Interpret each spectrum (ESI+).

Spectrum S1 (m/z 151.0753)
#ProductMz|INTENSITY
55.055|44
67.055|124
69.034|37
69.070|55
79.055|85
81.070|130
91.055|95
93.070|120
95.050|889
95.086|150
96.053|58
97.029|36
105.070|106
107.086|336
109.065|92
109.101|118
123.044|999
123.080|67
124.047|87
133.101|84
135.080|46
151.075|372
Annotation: Peaks explained: 123.044 C7H7O2+, 107.086 C8H11+, 95.086 C7H11+, 95.050 C6H7O+. The ion is C9H11O2+. Eluted at 5.2 min.

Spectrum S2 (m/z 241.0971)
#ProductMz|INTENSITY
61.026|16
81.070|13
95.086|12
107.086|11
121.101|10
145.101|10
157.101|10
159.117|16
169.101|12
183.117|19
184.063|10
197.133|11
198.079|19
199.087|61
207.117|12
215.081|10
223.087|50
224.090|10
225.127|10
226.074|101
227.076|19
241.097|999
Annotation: Fragment formulas: 223.087 C14H11N2O+, 215.081 C12H11N2O2+, 199.087 C12H11N2O+, 169.101 C13H13+, 157.101 C12H13+, 81.070 C6H9+. Ion C14H13N2O2+, likely [M+H]+ of C14H12N2O2; structure open. Eluted at 5.1 min.

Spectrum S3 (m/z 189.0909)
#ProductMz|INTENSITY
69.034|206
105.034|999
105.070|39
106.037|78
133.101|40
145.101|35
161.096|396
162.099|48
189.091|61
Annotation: Fragments: 161.096 C11H13O+, 105.034 C7H5O+, 69.034 C4H5O+. The ion is C12H13O2+. Eluted at 4.8 min.

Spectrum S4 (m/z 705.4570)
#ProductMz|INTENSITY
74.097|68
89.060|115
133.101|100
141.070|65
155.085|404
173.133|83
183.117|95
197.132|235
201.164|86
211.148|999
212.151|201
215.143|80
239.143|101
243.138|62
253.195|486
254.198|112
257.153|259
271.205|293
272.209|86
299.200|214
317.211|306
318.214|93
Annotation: Peaks explained: 253.195 C19H25+, 211.148 C16H19+. The ion is C40H65O10+. Eluted at 4.8 min.

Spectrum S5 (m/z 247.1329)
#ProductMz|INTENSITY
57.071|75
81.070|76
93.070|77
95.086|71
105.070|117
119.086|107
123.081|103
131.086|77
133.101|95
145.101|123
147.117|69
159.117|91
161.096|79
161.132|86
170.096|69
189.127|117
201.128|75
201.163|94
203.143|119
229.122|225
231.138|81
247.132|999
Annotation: Main product ions: 229.122 C15H17O2+, 203.143 C14H19O+, 189.127 C13H17O+, 105.070 C8H9+. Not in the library, but it fragments like Damsin (C=C1C(=O)OC2C1CCC(C)C1CCC(=O)C12C) offset by -2.0157 = -H2. Ion C15H19O3+, neutral C15H18O3. Treat the relationship as a lead only. Eluted at 5.2 min.

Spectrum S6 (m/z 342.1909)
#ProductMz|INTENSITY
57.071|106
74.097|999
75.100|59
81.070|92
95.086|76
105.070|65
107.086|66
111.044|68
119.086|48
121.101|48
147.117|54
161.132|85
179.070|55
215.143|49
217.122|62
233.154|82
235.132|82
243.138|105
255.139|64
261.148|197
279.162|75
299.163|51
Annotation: Fragments: 261.148 C16H21O3+, 243.138 C16H19O2+, 74.097 C4H12N+, 57.071 C4H9+. The ion is C17H28NO6+. Eluted at 4.9 min.

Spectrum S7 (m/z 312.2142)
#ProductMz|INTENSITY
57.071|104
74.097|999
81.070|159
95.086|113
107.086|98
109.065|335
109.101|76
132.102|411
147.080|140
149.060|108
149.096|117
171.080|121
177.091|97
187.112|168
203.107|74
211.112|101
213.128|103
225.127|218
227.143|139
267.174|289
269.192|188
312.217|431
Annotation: Ion C15H31NNaO4+, likely [M+Na]+ of C15H31NO4; structure open. Likely class: Fatty Acyls. This ion alone may not settle the call. Eluted at 5.2 min.

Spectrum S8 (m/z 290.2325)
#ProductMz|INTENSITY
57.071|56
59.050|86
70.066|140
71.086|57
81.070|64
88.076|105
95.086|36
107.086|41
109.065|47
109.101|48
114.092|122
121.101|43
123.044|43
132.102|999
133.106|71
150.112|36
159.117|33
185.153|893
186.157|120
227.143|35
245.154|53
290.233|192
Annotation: Main product ions: 185.153 C11H21O2+, 132.102 C6H14NO2+, 70.066 C4H8N+. Ion C15H32NO4+, likely [M+H]+ of C15H31NO4; structure open. Likely class: Fatty Acyls. Eluted at 5.2 min.
Possible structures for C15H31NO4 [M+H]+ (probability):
CCCCCCCCC(=O)OCCN(CCO)CCO (in silico), p=18%
other, p=82%

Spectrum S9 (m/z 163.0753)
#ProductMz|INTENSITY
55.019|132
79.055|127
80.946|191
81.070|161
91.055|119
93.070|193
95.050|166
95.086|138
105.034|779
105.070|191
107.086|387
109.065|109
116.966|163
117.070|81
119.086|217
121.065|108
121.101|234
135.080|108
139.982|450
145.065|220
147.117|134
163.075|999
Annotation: Fragments: 145.065 C10H9O+, 119.086 C9H11+, 107.086 C8H11+, 105.034 C7H5O+. The ion is C10H11O2+. Eluted at 5.1 min.

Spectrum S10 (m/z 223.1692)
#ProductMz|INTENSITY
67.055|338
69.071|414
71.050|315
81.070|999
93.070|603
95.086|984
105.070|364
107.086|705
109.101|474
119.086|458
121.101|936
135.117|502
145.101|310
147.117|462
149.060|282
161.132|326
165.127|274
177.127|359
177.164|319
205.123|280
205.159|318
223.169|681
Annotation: Fragment formulas: 107.086 C8H11+, 95.086 C7H11+, 81.070 C6H9+. The ion is C14H23O2+. Eluted at 5.1 min.

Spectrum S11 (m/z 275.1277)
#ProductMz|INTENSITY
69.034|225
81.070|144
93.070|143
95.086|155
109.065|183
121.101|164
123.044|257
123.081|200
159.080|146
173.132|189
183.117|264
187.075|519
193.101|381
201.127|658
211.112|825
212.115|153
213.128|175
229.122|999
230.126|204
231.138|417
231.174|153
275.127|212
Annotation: Main product ions: 229.122 C15H17O2+, 211.112 C15H15O+. The ion is C16H19O4+. Eluted at 5.0 min.

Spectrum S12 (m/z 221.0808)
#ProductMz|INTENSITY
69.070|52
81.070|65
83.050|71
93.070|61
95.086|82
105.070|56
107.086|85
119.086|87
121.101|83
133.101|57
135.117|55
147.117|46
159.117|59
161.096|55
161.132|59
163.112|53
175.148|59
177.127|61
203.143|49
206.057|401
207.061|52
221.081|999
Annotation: The ion is C12H13O4+. Eluted at 4.9 min.

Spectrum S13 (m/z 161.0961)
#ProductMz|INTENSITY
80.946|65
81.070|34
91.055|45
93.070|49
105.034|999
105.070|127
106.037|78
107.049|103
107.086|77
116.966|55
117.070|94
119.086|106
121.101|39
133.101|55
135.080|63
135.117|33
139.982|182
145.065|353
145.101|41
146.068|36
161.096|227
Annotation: Assigned ions: 145.065 C10H9O+, 119.086 C9H11+, 117.070 C9H9+, 107.049 C7H7O+, 105.070 C8H9+, 105.034 C7H5O+. The ion is C11H13O+. Eluted at 4.9 min.

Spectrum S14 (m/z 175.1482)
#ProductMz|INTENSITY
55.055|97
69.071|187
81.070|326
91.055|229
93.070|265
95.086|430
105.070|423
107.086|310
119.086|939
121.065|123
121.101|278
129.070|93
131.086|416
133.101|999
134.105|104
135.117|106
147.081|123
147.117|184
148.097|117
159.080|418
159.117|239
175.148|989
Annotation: Peaks explained: 119.086 C9H11+, 105.070 C8H9+, 95.086 C7H11+, 81.070 C6H9+. The ion is C13H19+. Eluted at 5.2 min.

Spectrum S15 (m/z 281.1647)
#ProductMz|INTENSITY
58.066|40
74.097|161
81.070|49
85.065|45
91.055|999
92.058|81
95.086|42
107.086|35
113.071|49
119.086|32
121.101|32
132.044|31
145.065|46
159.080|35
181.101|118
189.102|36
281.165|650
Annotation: Fragments: 181.101 C14H13+, 91.055 C7H7+, 74.097 C4H12N+. Ion C18H21N2O+, likely [M+H]+ of C18H20N2O; structure open. Eluted at 5.1 min.
Possible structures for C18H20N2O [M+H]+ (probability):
1,1-dibenzyl-3-prop-2-enylurea, C=CCNC(=O)N(Cc1ccccc1)Cc1ccccc1, p=42%
1,1-dibenzyl-3-cyclopropylurea, O=C(NC1CC1)N(Cc1ccccc1)Cc1ccccc1, p=8%
other, p=50%

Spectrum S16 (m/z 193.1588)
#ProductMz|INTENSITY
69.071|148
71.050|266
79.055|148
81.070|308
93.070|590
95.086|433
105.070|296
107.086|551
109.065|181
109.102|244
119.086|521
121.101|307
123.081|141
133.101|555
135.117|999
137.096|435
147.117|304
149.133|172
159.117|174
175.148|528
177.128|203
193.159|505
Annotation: Fragments: 175.148 C13H19+, 137.096 C9H13O+, 135.117 C10H15+, 119.086 C9H11+, 107.086 C8H11+, 93.070 C7H9+. Ion C13H21O+, likely [M+H]+ of C13H20O; structure open. Eluted at 5.2 min.
Possible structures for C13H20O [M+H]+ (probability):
Ionone, CC(=O)C=CC1C(C)=CCCC1(C)C, p=5%
1-(3-methyl-6-prop-1-en-2-ylcyclohex-2-en-1-yl)propan-2-one, C=C(C)C1CCC(C)=CC1CC(C)=O, p=5%
pseudoionone, CC(=O)C=CC=C(C)CCC=C(C)C, p=4%
other, p=86%

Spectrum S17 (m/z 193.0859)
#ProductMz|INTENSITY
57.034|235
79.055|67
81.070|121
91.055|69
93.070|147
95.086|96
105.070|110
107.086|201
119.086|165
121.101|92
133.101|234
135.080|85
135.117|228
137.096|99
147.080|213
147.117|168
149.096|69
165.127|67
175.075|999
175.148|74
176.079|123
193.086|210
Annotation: Fragments: 175.075 C11H11O2+, 57.034 C3H5O+. Ion C11H13O3+, likely [M+H]+ of C11H12O3; structure open. Eluted at 4.8 min.

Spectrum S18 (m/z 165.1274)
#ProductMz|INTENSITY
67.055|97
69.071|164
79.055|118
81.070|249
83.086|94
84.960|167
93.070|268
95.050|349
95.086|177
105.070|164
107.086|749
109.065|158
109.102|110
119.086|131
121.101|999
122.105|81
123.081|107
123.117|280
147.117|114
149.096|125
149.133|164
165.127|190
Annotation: Fragment formulas: 123.117 C9H15+, 107.086 C8H11+, 95.086 C7H11+, 95.050 C6H7O+, 93.070 C7H9+, 81.070 C6H9+. The ion is C11H17O+. Likely class: Organooxygen compounds. Eluted at 5.0 min.

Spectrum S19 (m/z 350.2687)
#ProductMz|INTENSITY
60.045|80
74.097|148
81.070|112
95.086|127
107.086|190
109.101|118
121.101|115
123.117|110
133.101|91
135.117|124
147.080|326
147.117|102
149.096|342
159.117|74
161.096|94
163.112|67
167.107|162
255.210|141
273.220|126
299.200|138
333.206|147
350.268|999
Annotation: Fragments: 255.210 C19H27+, 167.107 C10H15O2+, 149.096 C10H13O+, 147.080 C10H11O+, 107.086 C8H11+, 95.086 C7H11+. The ion is C21H36NO3+. Eluted at 5.2 min.

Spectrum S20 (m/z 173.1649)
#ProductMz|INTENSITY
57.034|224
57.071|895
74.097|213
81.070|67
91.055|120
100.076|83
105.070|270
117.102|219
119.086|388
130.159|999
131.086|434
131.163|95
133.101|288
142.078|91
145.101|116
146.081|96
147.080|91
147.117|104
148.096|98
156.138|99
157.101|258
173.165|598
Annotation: Main product ions: 130.159 C8H20N+, 57.071 C4H9+, 57.034 C3H5O+. Ion C9H21N2O+, likely [M+H]+ of C9H20N2O; structure open. Eluted at 5.0 min.

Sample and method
Source given for the study: environmental samples
MS platform: Q Exactive HF
Preparation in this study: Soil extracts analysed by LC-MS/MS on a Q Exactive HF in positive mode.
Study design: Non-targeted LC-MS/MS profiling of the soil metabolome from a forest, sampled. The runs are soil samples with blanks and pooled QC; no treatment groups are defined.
Setting: forest
Material: forest soil
Method: positive mode LC-MS/MS, Q Exactive HF
Study: Tuebingen Forest Soil Meta-Metabolome
